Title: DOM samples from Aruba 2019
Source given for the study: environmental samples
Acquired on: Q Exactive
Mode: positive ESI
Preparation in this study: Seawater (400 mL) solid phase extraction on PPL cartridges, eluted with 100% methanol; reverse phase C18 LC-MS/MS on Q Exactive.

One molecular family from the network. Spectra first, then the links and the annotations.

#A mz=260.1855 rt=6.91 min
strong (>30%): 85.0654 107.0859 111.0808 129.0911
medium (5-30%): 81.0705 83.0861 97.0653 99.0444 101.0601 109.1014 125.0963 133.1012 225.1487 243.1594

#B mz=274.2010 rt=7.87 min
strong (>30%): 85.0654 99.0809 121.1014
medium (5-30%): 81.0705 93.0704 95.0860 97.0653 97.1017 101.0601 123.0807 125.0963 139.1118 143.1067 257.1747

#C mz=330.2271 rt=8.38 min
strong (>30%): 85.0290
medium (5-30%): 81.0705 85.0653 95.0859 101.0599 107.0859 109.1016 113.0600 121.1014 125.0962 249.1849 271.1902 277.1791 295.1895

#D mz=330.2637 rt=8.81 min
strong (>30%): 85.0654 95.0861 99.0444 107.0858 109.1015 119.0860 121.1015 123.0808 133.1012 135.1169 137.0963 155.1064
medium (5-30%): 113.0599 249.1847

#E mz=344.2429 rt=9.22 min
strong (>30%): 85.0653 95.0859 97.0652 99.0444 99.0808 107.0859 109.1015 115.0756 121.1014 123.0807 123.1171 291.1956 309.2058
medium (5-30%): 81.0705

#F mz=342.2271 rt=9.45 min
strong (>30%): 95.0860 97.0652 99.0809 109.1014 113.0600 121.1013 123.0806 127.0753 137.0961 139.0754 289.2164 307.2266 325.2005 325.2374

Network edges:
E - C: 14.0158 (+CH2)
E - F: 2.0157 (+H2)
E - B: 70.0419 (+C4H6O)
E - D: 13.9792 (+O -H2)
E - A: 84.0574 (+C5H8O)

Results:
C: acylcarnitine; CAR 10:1;O; C17H31NO5; [M+H]+.
E: Assigned ions: 291.1956 C18H27O3+, 121.1014 C9H13+, 115.0756 C6H11O2+, 99.0808 C6H11O+, 95.0859 C7H11+, 85.0653 C5H9O+. Ion formula C18H34NO5+; adduct and structure open. (p = 1.00)
F: Ion formula C18H32NO5+; adduct and structure open.
B: Ion formula C14H28NO4+; adduct and structure open.
D: Tentative composition C18H36NO4+. (p = 0.87)
A: Ion formula C13H26NO4+; adduct and structure open. (p = 1.00)
